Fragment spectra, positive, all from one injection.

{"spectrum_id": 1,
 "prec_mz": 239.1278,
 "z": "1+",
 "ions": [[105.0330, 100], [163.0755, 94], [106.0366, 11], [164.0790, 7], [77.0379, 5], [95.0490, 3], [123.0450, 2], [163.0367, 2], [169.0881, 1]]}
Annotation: C13H19O4+; most likely C13H18O4 as [M+H]+. No structure assigned. Likely class: Benzene and substituted derivatives. (p = 0.96). Retention time: 209 s.
Fragment ions: 77.0379 C6H5+ | 105.0330 C7H5O+ | 163.0755 C10H11O2+ loss of C3H8O2

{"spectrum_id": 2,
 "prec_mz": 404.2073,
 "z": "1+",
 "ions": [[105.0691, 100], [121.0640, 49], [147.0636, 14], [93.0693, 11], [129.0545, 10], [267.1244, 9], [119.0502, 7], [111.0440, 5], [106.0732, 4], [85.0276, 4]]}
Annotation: C22H30NO6+; most likely C22H26O6 as [M+NH4]+. No structure assigned. (p = 0.94). Retention time: 243 s.
Chance of each structure for C22H26O6 [M+NH4]+: Cc1ccc(C2OC3COC(c4ccc(C)cc4)OC3C(C(O)CO)O2)cc1 (0.47) | Cc1ccc(C2OCC(C(O)C(O)C3COC(c4ccc(C)cc4)O3)O2)cc1 (0.09) | Cc1ccccc1C1OC2COC(c3ccccc3C)OC2C(C(O)CO)O1 (0.04) | Cc1ccc(C2OCC(C3OC(c4ccc(C)cc4)OC3C(O)CO)O2)cc1 (0.03) | other (0.37)
Fragment ions: 85.0276 C4H5O2+ | 93.0693 C7H9+ | 105.0691 C8H9+ | 111.0440 C6H7O2+ | 121.0640 C8H9O+ | 129.0545 C6H9O3+

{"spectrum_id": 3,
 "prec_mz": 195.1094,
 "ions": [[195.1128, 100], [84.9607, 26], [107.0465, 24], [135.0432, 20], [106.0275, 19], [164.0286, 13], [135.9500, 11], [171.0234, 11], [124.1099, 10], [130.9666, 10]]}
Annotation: Not annotated. Retention time: 97 s.

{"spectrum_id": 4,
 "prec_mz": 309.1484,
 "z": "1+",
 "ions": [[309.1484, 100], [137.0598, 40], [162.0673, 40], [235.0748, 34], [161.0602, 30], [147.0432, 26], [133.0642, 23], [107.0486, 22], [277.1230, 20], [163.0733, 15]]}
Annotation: The ion is C20H21O3+. (p = 0.98). Retention time: 247 s.
Fragment ions: 107.0486 C7H7O+ | 133.0642 C9H9O+ | 137.0598 C8H9O2+ | 147.0432 C9H7O2+ | 162.0673 C10H10O2+• | 235.0748 C16H11O2+ loss of C4H10O | 309.1484 C20H21O3+ precursor

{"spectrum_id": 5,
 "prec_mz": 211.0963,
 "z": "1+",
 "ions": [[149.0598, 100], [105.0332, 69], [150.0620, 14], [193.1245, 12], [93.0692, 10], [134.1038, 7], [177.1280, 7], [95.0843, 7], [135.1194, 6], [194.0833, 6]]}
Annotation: C11H15O4+; most likely C11H14O4 as [M+H]+. No structure assigned. Likely class: Benzene and substituted derivatives. (p = 0.98). Retention time: 223 s.
Chance of each structure for C11H14O4 [M+H]+: 2-(2-Hydroxyethoxy)ethyl benzoate, O=C(OCCOCCO)c1ccccc1 (0.38) | 2-(methoxymethoxy)ethyl benzoate, COCOCCOC(=O)c1ccccc1 (0.27) | other (0.35)
Fragment ions: 93.0692 C7H9+ | 95.0843 C7H11+ | 105.0332 C7H5O+ | 149.0598 C9H9O2+ loss of C2H6O2

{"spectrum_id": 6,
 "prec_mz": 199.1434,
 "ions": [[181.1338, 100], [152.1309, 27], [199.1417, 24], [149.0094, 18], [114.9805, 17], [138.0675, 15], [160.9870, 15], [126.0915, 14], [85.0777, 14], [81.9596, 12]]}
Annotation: No confident match or formula. Retention time: 45 s.

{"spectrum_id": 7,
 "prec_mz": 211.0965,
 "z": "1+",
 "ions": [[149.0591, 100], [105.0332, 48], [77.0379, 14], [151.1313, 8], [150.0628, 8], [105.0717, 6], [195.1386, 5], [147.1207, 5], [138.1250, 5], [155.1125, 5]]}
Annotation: C11H15O4+; most likely C11H14O4 as [M+H]+. No structure assigned. Likely class: Benzene and substituted derivatives. (p = 0.98). Retention time: 202 s.
Chance of each structure for C11H14O4 [M+H]+: 2-(2-Hydroxyethoxy)ethyl benzoate, O=C(OCCOCCO)c1ccccc1 (0.38) | 2-(methoxymethoxy)ethyl benzoate, COCOCCOC(=O)c1ccccc1 (0.21) | other (0.41)
Fragment ions: 77.0379 C6H5+ | 105.0332 C7H5O+ | 149.0591 C9H9O2+ loss of C2H6O2

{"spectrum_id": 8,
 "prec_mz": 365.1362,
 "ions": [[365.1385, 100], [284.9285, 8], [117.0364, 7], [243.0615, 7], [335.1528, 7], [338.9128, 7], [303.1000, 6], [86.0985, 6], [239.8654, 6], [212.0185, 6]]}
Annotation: Unassigned. Retention time: 126 s.

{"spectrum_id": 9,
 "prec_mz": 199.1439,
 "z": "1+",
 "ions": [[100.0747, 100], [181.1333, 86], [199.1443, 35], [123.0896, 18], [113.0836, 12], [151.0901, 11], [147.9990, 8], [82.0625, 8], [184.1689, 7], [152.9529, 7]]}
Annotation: The ion is C10H19N2O2+. (p = 0.92). Retention time: 62 s.
Fragment ions: 100.0747 C5H10NO+ loss of C5H9NO | 181.1333 C10H17N2O+ loss of H2O | 199.1443 C10H19N2O2+ precursor

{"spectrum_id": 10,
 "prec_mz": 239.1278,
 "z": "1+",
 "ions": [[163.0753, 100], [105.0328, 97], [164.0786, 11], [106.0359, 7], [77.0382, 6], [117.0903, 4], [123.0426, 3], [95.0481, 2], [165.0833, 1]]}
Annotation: C13H19O4+; most likely C13H18O4 as [M+H]+. No structure assigned. Likely class: Benzene and substituted derivatives. (p = 0.96). Retention time: 214 s.
Fragment ions: 77.0382 C6H5+ | 105.0328 C7H5O+ | 117.0903 C6H13O2+ | 163.0753 C10H11O2+ loss of C3H8O2

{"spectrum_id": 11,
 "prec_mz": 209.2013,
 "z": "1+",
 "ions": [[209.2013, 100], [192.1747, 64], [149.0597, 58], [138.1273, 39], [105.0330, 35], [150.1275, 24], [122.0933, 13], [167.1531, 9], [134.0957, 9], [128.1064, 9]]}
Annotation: The ion is C13H25N2+. (p = 0.94). Retention time: 200 s.
Fragment ions: 138.1273 C9H16N+ loss of C4H9N | 150.1275 C10H16N+ loss of C3H9N | 167.1531 C10H19N2+ loss of C3H6 | 192.1747 C13H22N+ loss of NH3 | 209.2013 C13H25N2+ precursor

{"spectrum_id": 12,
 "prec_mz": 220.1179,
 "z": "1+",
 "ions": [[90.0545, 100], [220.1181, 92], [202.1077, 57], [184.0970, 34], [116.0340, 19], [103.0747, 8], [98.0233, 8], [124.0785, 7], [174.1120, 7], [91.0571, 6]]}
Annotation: pantothenic acid, C9H17NO5, [M+H]+, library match (level 2). SMILES CC(C)(CO)C(O)C(=O)NCCC(=O)O. Class: Organic oxygen compounds > Organooxygen compounds. Retention time: 147 s.
Fragment ions: 90.0545 C3H8NO2+ | 98.0233 C4H4NO2+ | 103.0747 C5H11O2+ (piece *C(O)C(C)(C)CO) | 116.0340 C4H6NO3+ (piece *C(=O)NCCC(=O)O) | 174.1120 C8H16NO3+ loss of CH2O2 | 184.0970 C9H14NO3+ loss of 2 H2O | 202.1077 C9H16NO4+ loss of H2O | 220.1181 C9H18NO5+ precursor

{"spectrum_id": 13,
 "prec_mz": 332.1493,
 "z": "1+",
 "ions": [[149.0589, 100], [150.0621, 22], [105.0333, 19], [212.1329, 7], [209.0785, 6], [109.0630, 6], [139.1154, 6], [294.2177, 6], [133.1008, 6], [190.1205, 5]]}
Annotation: The ion is C18H22NO5+. (p = 0.97). Retention time: 224 s.
Fragment ions: 105.0333 C7H5O+ | 133.1008 C10H13+ | 149.0589 C9H9O2+

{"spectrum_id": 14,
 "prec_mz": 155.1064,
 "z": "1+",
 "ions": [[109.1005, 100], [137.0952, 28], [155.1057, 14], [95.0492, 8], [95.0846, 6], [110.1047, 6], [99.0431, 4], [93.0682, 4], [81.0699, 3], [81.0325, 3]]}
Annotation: C9H15O2+; most likely C9H14O2 as [M+H]+. No structure assigned. (p = 0.98). Retention time: 226 s.
Chance of each structure for C9H14O2 [M+H]+: 2-nonen-4-olide, CCCCCC1C=CC(=O)O1 (0.43) | 2-butan-2-yl-2,3-dihydropyran-6-one, CCC(C)C1CC=CC(=O)O1 (0.05) | 2-butyl-3-methyl-2H-furan-5-one, CCCCC1OC(=O)C=C1C (0.03) | other (0.49)
Fragment ions: 95.0492 C6H7O+ loss of C3H8O | 95.0846 C7H11+ loss of C2H4O2 | 99.0431 C5H7O2+ loss of C4H8 | 109.1005 C8H13+ loss of CH2O2 | 137.0952 C9H13O+ loss of H2O | 155.1057 C9H15O2+ precursor

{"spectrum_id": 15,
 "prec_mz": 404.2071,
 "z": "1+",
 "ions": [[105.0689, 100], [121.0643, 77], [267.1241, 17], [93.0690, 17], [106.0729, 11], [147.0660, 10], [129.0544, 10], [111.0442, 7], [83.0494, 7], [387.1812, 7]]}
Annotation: C22H30NO6+; most likely C22H26O6 as [M+NH4]+. No structure assigned. (p = 0.92). Retention time: 245 s.
Chance of each structure for C22H26O6 [M+NH4]+: Cc1ccc(C2OC3COC(c4ccc(C)cc4)OC3C(C(O)CO)O2)cc1 (0.47) | Cc1ccc(C2OCC(C(O)C(O)C3COC(c4ccc(C)cc4)O3)O2)cc1 (0.09) | Cc1ccccc1C1OC2COC(c3ccccc3C)OC2C(C(O)CO)O1 (0.04) | Cc1ccc(C2OCC(C3OC(c4ccc(C)cc4)OC3C(O)CO)O2)cc1 (0.03) | other (0.37)
Fragment ions: 83.0494 C5H7O+ | 93.0690 C7H9+ | 105.0689 C8H9+ | 111.0442 C6H7O2+ | 121.0643 C8H9O+ | 129.0544 C6H9O3+ | 267.1241 C17H17NO2+•

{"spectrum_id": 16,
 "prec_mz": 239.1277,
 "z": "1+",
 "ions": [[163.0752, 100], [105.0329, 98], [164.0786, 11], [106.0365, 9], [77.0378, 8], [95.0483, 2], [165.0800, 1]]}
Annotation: C13H19O4+; most likely C13H18O4 as [M+H]+. No structure assigned. Likely class: Benzene and substituted derivatives. (p = 0.99). Retention time: 212 s.
Chance of each structure for C13H18O4 [M+H]+: 1-(2-hydroxypropoxy)propan-2-yl benzoate, CC(O)COCC(C)OC(=O)c1ccccc1 (0.30) | 3-(3-hydroxypropoxy)propyl benzoate, O=C(OCCCOCCCO)c1ccccc1 (0.12) | 2-(2-hydroxypropoxy)propyl benzoate, CC(O)COC(C)COC(=O)c1ccccc1 (0.06) | 1-(1-hydroxypropan-2-yloxy)propan-2-yl benzoate, CC(CO)OCC(C)OC(=O)c1ccccc1 (0.06) | 2-(1-hydroxypropan-2-yloxy)propyl benzoate, CC(CO)OC(C)COC(=O)c1ccccc1 (0.03) | other (0.43)
Fragment ions: 77.0378 C6H5+ | 105.0329 C7H5O+ | 163.0752 C10H11O2+ loss of C3H8O2

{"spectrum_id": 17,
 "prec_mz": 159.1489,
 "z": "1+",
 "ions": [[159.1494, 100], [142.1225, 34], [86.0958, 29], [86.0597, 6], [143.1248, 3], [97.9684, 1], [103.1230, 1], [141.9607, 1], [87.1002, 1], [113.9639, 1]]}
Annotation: C3:0 Cadaverine, CCC(=O)NCCCCCN; C8H18N2O, [M+H]+. No standard was run. Likely class: Carboxylic acids and derivatives. (p = 0.97). Retention time: 37 s.
Chance of each structure for C8H18N2O [M+H]+: C3:0 Cadaverine, CCC(=O)NCCCCCN (0.97) | other (0.03)
Fragment ions: 86.0597 C4H8NO+ (piece *CNC(=O)CC) | 86.0958 C5H12N+ (piece *CCCCCN) | 142.1225 C8H16NO+ loss of NH3 | 159.1494 C8H19N2O+ precursor

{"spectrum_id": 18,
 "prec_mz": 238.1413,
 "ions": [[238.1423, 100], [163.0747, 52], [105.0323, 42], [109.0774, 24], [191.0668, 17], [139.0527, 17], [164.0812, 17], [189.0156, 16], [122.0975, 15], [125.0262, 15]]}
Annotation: Not annotated. Retention time: 199 s.

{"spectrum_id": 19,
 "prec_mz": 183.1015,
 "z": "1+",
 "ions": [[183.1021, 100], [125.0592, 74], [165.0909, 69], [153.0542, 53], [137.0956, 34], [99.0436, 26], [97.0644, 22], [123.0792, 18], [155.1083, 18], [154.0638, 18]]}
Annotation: The ion is C10H15O3+. (p = 1.00). Retention time: 163 s.
Fragment ions: 97.0644 C6H9O+ loss of C4H6O2 | 99.0436 C5H7O2+ loss of C5H8O | 123.0792 C8H11O+ loss of C2H4O2 | 125.0592 C7H9O2+ loss of C3H6O | 137.0956 C9H13O+ loss of CH2O2 | 153.0542 C8H9O3+ loss of C2H6 | 165.0909 C10H13O2+ loss of H2O | 183.1021 C10H15O3+ precursor

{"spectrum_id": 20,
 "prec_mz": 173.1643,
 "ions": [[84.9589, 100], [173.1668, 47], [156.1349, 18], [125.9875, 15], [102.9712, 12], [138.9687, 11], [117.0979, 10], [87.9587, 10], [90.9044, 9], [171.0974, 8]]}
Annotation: No confident match or formula. Retention time: 122 s.

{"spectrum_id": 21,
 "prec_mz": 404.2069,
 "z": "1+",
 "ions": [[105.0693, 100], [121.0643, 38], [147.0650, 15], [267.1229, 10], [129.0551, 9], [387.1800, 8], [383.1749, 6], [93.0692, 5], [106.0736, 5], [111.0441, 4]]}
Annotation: C22H30NO6+; most likely C22H26O6 as [M+NH4]+. No structure assigned. (p = 0.94). Retention time: 244 s.
Chance of each structure for C22H26O6 [M+NH4]+: Cc1ccc(C2OC3COC(c4ccc(C)cc4)OC3C(C(O)CO)O2)cc1 (0.47) | Cc1ccc(C2OCC(C(O)C(O)C3COC(c4ccc(C)cc4)O3)O2)cc1 (0.09) | Cc1ccccc1C1OC2COC(c3ccccc3C)OC2C(C(O)CO)O1 (0.04) | Cc1ccc(C2OCC(C3OC(c4ccc(C)cc4)OC3C(O)CO)O2)cc1 (0.03) | other (0.37)
Fragment ions: 93.0692 C7H9+ | 105.0693 C8H9+ | 111.0441 C6H7O2+ | 121.0643 C8H9O+ | 129.0551 C6H9O3+ | 147.0650 C6H11O4+ | 267.1229 C14H19O5+ | 387.1800 C22H27O6+ loss of NH3

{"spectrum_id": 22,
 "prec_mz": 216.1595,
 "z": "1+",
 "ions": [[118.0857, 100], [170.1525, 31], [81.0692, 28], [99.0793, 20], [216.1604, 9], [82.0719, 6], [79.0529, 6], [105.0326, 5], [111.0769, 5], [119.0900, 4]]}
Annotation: C11H22NO3+; most likely C11H21NO3 as [M+H]+. No structure assigned. Likely class: Carboxylic acids and derivatives. (p = 0.98). Retention time: 199 s.
Fragment ions: 81.0692 C6H9+ | 99.0793 C6H11O+ | 105.0326 C7H5O+ | 118.0857 C5H12NO2+ loss of C6H10O | 170.1525 C10H20NO+ loss of CH2O2 | 216.1604 C11H22NO3+ precursor

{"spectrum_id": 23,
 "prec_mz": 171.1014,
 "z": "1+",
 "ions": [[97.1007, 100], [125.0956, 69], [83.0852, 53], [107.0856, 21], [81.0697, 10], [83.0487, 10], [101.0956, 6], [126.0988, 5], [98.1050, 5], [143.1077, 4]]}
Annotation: The ion is C9H15O3+. (p = 1.00). Retention time: 180 s.
Fragment ions: 81.0697 C6H9+ loss of C3H6O3 | 83.0487 C5H7O+ loss of C4H8O2 | 83.0852 C6H11+ loss of C3H4O3 | 97.1007 C7H13+ loss of C2H2O3 | 101.0956 C6H13O+ loss of C3H2O2 | 107.0856 C8H11+ loss of CH2O2 + H2O | 125.0956 C8H13O+ loss of CH2O2

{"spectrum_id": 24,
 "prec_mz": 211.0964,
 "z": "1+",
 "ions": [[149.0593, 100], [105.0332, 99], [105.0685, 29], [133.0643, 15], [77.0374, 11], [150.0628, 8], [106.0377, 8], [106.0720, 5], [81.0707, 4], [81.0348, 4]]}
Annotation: C11H15O4+; most likely C11H14O4 as [M+H]+. No structure assigned. Likely class: Benzene and substituted derivatives. (p = 0.99). Retention time: 194 s.
Chance of each structure for C11H14O4 [M+H]+: 2-(2-Hydroxyethoxy)ethyl benzoate, O=C(OCCOCCO)c1ccccc1 (0.30) | 2-(methoxymethoxy)ethyl benzoate, COCOCCOC(=O)c1ccccc1 (0.30) | other (0.40)
Fragment ions: 77.0374 C6H5+ | 105.0332 C7H5O+ | 133.0643 C9H9O+ loss of C2H6O3 | 149.0593 C9H9O2+ loss of C2H6O2

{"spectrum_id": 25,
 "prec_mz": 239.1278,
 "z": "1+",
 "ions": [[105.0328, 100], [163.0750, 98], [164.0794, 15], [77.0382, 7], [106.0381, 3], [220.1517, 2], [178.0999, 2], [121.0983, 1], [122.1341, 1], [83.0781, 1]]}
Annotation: C13H19O4+; most likely C13H18O4 as [M+H]+. No structure assigned. Likely class: Benzene and substituted derivatives. (p = 0.99). Retention time: 210 s.
Chance of each structure for C13H18O4 [M+H]+: 1-(2-hydroxypropoxy)propan-2-yl benzoate, CC(O)COCC(C)OC(=O)c1ccccc1 (0.30) | 3-(3-hydroxypropoxy)propyl benzoate, O=C(OCCCOCCCO)c1ccccc1 (0.12) | 2-(2-hydroxypropoxy)propyl benzoate, CC(O)COC(C)COC(=O)c1ccccc1 (0.06) | 1-(1-hydroxypropan-2-yloxy)propan-2-yl benzoate, CC(CO)OCC(C)OC(=O)c1ccccc1 (0.06) | 2-(1-hydroxypropan-2-yloxy)propyl benzoate, CC(CO)OC(C)COC(=O)c1ccccc1 (0.03) | other (0.43)
Fragment ions: 77.0382 C6H5+ | 105.0328 C7H5O+ | 163.0750 C10H11O2+ loss of C3H8O2

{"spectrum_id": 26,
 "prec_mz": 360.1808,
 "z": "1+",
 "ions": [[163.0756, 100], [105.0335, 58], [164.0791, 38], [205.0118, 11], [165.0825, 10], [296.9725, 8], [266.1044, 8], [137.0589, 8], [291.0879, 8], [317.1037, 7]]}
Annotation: The ion is C20H26NO5+. (p = 0.97). Retention time: 132 s.
Fragment ions: 105.0335 C7H5O+ | 137.0589 C8H9O2+ | 163.0756 C10H11O2+

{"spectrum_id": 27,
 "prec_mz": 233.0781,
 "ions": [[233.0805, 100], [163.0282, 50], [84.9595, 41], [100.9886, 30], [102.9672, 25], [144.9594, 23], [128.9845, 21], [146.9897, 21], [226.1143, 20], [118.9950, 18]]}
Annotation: Unknown. Retention time: 86 s.

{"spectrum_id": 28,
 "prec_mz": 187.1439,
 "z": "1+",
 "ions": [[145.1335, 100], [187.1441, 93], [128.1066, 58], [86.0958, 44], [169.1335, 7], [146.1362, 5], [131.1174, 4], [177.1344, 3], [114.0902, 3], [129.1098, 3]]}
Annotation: N-(5-acetamidopentyl)acetamide, CC(=O)NCCCCCNC(C)=O; C9H18N2O2, [M+H]+. No standard was run. Likely class: Carboxylic acids and derivatives. (p = 0.99). Retention time: 155 s.
Chance of each structure for C9H18N2O2 [M+H]+: N-(5-acetamidopentyl)acetamide, CC(=O)NCCCCCNC(C)=O (0.99) | other (0.01)
Fragment ions: 86.0958 C5H12N+ | 128.1066 C7H14NO+ (piece *CCCCCNC(C)=O) | 145.1335 C7H17N2O+ loss of C2H2O | 169.1335 C9H17N2O+ loss of H2O | 187.1441 C9H19N2O2+ precursor

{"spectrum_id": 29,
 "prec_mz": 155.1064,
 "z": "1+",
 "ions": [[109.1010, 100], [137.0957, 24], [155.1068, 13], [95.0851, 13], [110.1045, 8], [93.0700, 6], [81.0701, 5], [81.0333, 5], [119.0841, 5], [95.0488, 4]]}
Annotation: The ion is C9H15O2+. (p = 1.00). Retention time: 228 s.
Fragment ions: 81.0333 C5H5O+ loss of C4H10O | 81.0701 C6H9+ loss of C3H6O2 | 93.0700 C7H9+ loss of C2H6O2 | 95.0488 C6H7O+ loss of C3H8O | 95.0851 C7H11+ loss of C2H4O2 | 109.1010 C8H13+ loss of CH2O2 | 137.0957 C9H13O+ loss of H2O | 155.1068 C9H15O2+ precursor

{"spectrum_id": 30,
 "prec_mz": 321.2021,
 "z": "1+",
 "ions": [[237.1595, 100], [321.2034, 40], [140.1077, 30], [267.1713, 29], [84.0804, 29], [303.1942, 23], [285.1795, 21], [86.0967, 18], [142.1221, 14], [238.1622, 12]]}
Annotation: C14H29N2O6+; most likely C14H28N2O6 as [M+H]+. No structure assigned. (p = 0.94). Retention time: 37 s.
Chance of each structure for C14H28N2O6 [M+H]+: CCC(=O)NCCCCCNCC(=O)C(O)C(O)C(O)CO (in silico) (0.20) | other (0.80)
Fragment ions: 84.0804 C5H10N+ | 86.0967 C5H12N+ | 142.1221 C8H16NO+ | 237.1595 C13H21N2O2+ loss of CH8O4 | 285.1795 C14H25N2O4+ loss of 2 H2O | 321.2034 C14H29N2O6+ precursor

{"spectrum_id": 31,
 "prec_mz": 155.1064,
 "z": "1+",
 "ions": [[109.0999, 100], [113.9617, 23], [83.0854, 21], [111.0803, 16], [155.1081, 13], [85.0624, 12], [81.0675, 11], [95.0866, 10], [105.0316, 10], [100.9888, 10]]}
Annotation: The ion is C9H15O2+. (p = 0.96). Retention time: 190 s.
Fragment ions: 83.0854 C6H11+ loss of C3H4O2 | 109.0999 C8H13+ loss of CH2O2 | 111.0803 C7H11O+ loss of C2H4O

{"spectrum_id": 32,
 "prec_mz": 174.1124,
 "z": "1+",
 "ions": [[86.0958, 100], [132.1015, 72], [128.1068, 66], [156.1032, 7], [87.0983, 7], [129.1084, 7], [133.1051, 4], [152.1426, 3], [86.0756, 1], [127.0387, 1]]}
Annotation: [M+H]+, C8H15NO3, CC(=O)NC(CC(C)C)C(=O)O, N-acetyl-l-leucine [level 2] Isomers are not excluded. (Organic acids and derivatives > Carboxylic acids and derivatives). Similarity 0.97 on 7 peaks. Retention time: 170 s.
Fragment ions: 86.0958 C5H12N+ loss of C3H4O3 | 128.1068 C7H14NO+ loss of CH2O2 | 132.1015 C6H14NO2+ loss of C2H2O

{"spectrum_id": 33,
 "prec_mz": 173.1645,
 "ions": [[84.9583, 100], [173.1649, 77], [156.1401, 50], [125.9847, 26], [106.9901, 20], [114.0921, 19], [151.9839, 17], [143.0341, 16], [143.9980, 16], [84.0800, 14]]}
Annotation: No annotation. Retention time: 121 s.

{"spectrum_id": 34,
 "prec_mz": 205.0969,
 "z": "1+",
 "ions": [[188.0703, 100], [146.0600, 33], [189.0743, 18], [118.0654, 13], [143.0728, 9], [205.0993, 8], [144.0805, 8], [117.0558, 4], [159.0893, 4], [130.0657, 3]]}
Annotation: Putatively Tryptophan (C11H12N2O2, [M+H]+): NC(Cc1c[nH]c2ccccc12)C(=O)O Could also be O=C(O)CNCc1c[nH]c2ccccc12. Belongs to Organoheterocyclic compounds / Indoles and derivatives. Retention time: 149 s.
Fragment ions: 118.0654 C8H8N+ loss of C3H5NO2 | 130.0657 C9H8N+ loss of C2H5NO2 | 144.0805 C10H10N+ loss of CH3NO2 | 146.0600 C9H8NO+ loss of C2H5NO | 188.0703 C11H10NO2+ loss of NH3

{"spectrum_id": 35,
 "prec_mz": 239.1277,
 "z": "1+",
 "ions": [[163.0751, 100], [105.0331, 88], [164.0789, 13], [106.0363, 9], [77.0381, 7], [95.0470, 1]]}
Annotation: C13H19O4+; most likely C13H18O4 as [M+H]+. No structure assigned. Likely class: Benzene and substituted derivatives. (p = 1.00). Retention time: 211 s.
Chance of each structure for C13H18O4 [M+H]+: 1-(2-hydroxypropoxy)propan-2-yl benzoate, CC(O)COCC(C)OC(=O)c1ccccc1 (0.30) | 3-(3-hydroxypropoxy)propyl benzoate, O=C(OCCCOCCCO)c1ccccc1 (0.12) | 2-(2-hydroxypropoxy)propyl benzoate, CC(O)COC(C)COC(=O)c1ccccc1 (0.06) | 1-(1-hydroxypropan-2-yloxy)propan-2-yl benzoate, CC(CO)OCC(C)OC(=O)c1ccccc1 (0.06) | 2-(1-hydroxypropan-2-yloxy)propyl benzoate, CC(CO)OC(C)COC(=O)c1ccccc1 (0.03) | other (0.43)
Fragment ions: 77.0381 C6H5+ | 105.0331 C7H5O+ | 163.0751 C10H11O2+ loss of C3H8O2

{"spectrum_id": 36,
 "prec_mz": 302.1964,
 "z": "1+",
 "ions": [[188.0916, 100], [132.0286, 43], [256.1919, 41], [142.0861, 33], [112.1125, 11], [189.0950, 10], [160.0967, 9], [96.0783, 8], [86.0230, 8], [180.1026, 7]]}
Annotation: C15H28NO5+; most likely C15H27NO5 as [M+H]+. No structure assigned. Likely class: Carboxylic acids and derivatives. (p = 0.95). Retention time: 185 s.
Fragment ions: 86.0230 C3H4NO2+ | 112.1125 C7H14N+ | 132.0286 C4H6NO4+ | 142.0861 C7H12NO2+ | 160.0967 C7H14NO3+ | 188.0916 C8H14NO4+

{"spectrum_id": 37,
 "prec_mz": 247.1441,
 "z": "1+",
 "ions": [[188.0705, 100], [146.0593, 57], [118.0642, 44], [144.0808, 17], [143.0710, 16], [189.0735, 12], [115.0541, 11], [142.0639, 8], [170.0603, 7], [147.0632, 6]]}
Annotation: The ion is C14H19N2O2+. Likely class: Carboxylic acids and derivatives. (p = 1.00). Retention time: 160 s.
Fragment ions: 115.0541 C9H7+ | 118.0642 C8H8N+ | 142.0639 C10H8N+ | 144.0808 C10H10N+ | 146.0593 C9H8NO+ | 170.0603 C11H8NO+ loss of C3H11NO | 188.0705 C11H10NO2+ loss of C3H9N

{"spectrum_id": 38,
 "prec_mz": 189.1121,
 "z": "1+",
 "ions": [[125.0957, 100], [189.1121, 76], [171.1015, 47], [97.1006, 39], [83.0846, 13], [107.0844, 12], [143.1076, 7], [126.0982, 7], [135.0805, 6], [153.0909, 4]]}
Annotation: [M+H]+, C9H16O4, O=C(O)CCCCCCCC(=O)O, Azelaic acid [level 2] Lipid shorthand: FA 9:1;O2. (Lipids and lipid-like molecules / Fatty Acyls). Retention time: 181 s.
Fragment ions: 83.0846 C6H11+ | 97.1006 C7H13+ loss of C2H4O4 | 107.0844 C8H11+ loss of CH6O4 | 125.0957 C8H13O+ loss of CH2O2 + H2O | 135.0805 C9H11O+ loss of 3 H2O | 153.0909 C9H13O2+ loss of 2 H2O | 171.1015 C9H15O3+ loss of H2O | 189.1121 C9H17O4+ precursor

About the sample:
Species: Homo sapiens
Acquired on: maXis
Run details: material: stool; clinical group: vaginal birth; treatment: antibiotic use within <6 months; extract: 90% EtOH
Data set: CMI - UVA Fecal Metabolomics Longitudinal Dataset
Tags: CMI, GNPS, Fecal, Metabolomics
